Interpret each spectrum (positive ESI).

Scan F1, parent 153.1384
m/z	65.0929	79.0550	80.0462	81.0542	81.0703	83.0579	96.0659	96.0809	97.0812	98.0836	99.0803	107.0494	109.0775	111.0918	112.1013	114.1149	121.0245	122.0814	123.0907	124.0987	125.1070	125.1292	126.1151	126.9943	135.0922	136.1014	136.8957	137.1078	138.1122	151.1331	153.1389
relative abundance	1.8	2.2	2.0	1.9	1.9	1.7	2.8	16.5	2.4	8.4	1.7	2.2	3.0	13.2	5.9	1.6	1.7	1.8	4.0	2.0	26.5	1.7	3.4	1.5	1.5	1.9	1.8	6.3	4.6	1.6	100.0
ann	-	C6H7+ (loss of C3H10N2)	-	-	C6H9+ (loss of C3H8N2)	-	-	C6H10N+ (loss of C3H7N)	-	-	-	-	-	C6H11N2+ (loss of C3H6)	-	-	-	-	C7H11N2+ (loss of C2H6)	-	C7H13N2+ (loss of C2H4)	-	-	-	-	-	-	C8H13N2+ (loss of CH4)	-	-	-
What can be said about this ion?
The ion is C9H17N2+. Likely class: Azepanes. Eluted at 842 s.

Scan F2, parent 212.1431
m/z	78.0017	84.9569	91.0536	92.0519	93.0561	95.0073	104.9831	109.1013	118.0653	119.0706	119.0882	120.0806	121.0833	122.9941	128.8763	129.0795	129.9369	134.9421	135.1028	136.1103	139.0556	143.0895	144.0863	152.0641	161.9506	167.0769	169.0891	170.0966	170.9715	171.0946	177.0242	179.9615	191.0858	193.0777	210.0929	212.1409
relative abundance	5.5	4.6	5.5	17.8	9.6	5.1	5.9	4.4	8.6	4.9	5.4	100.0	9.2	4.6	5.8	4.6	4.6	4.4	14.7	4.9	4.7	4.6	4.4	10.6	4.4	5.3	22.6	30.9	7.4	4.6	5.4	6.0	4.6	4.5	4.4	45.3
ann	-	-	C7H7+	-	-	-	-	C8H13+	C8H8N+ (loss of C7H10)	-	-	C8H10N+ (loss of C7H8)	-	-	-	-	-	-	-	-	-	-	-	-	-	-	C12H11N+•	C12H12N+ (loss of C3H6)	-	-	-	-	-	-	-	precursor
What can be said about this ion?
C15H18N+; most likely C15H17N as [M+H]+. No structure assigned. Eluted at 433 s.
Candidates for C15H17N [M+H]+, with the chance of each: N-phenyl-4-propan-2-ylaniline, CC(C)c1ccc(Nc2ccccc2)cc1 0.20; something else 0.80

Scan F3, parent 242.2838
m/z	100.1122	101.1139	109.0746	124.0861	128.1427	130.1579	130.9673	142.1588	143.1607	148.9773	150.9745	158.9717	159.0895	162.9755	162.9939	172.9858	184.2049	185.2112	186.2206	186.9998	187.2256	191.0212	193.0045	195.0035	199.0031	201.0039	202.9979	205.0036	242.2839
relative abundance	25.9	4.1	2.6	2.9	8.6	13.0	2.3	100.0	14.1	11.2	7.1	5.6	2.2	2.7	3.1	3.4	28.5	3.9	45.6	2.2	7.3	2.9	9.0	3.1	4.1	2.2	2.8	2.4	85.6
ann	C6H14N+	-	-	-	C8H18N+	C8H20N+	-	C9H20N+	-	-	-	-	-	-	-	-	C12H26N+ (loss of C4H10)	-	C12H28N+ (loss of C4H8)	-	-	-	-	-	-	-	-	-	precursor
Best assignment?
[M]+ of C16H36N: Tetrabutylammonium, CCCC[N+](CCCC)(CCCC)CCCC, or an isomer much like it. Eluted at 841 s.
Candidates for C16H36N [M]+, with the chance of each: Tetrabutylammonium, CCCC[N+](CCCC)(CCCC)CCCC 0.47; something else 0.53

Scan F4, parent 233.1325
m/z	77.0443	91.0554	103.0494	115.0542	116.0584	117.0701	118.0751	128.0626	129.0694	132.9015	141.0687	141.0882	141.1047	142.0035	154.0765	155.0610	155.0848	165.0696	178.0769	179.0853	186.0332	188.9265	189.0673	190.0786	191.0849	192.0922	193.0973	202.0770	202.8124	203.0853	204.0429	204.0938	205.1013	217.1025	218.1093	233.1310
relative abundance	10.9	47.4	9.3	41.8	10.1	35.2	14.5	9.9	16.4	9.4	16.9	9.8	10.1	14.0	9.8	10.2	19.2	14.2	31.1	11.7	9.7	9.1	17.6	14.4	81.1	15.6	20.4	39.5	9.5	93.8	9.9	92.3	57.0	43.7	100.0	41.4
ann	-	-	-	C9H7+	-	C9H9+	-	-	C10H9+	-	C11H9+ (loss of C7H8)	-	-	-	-	-	C12H11+ (loss of C6H6)	C13H9+ (loss of C5H8)	C14H10+•	C14H11+ (loss of C4H6)	-	-	-	C15H10+•	C15H11+ (loss of C3H6)	C15H12+•	-	-	-	C16H11+ (loss of C2H6)	-	C16H12+•	C16H13+ (loss of C2H4)	-	C17H14+•	precursor
What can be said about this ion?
The ion is C18H17+. Eluted at 283 s.

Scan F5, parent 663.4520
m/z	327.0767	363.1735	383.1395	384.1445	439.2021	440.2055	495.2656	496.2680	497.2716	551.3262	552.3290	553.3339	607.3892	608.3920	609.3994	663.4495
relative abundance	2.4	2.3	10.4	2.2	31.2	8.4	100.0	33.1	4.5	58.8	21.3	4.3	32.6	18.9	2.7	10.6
ann	C18H16O4P+	-	C22H24O4P+	-	C26H32O4P+	-	C30H40O4P+	-	-	C34H48O4P+	-	-	C38H56O4P+ (loss of C4H8)	-	-	-
Which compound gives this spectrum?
C42H63O4P, seen as [M+H]+. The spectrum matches Tris(2,4-di-tert-butylphenyl)phosphate, CC(C)(C)c1ccc(OP(=O)(Oc2ccc(C(C)(C)C)cc2C(C)(C)C)Oc2ccc(C(C)(C)C)cc2C(C)(C)C)c(C(C)(C)C)c1 (MSI level 2). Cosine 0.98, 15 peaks. Eluted at 519 s.

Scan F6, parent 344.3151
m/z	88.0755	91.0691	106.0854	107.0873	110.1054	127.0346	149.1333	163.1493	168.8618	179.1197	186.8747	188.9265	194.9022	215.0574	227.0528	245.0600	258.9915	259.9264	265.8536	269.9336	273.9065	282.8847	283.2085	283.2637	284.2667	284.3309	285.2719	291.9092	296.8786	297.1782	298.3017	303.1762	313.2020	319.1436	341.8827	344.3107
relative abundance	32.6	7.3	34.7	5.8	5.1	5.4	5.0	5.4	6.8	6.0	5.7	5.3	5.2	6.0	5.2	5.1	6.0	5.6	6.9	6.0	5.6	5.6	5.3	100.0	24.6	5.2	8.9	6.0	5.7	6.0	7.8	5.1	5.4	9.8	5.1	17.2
ann	C4H10NO+	-	C4H12NO2+	-	-	-	-	-	-	-	-	-	-	-	-	-	-	-	-	-	-	-	-	C18H35O2+ (loss of C2H7NO)	-	-	-	-	-	-	-	-	-	-	-	-
Which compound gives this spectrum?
C20H42NO3+; most likely C20H41NO3 as [M+H]+. No structure assigned. Eluted at 408 s.
Candidates for C20H41NO3 [M+H]+, with the chance of each: N,N-bis(2-hydroxyethyl)hexadecanamide, CCCCCCCCCCCCCCCC(=O)N(CCO)CCO 0.43; something else 0.57

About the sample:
Acquired on: maXis
Sample metadata: method: C18 reversed phase, positive mode, maXis Impact; run type: blank
Title: Metabolome vs Metagenome Project
Repository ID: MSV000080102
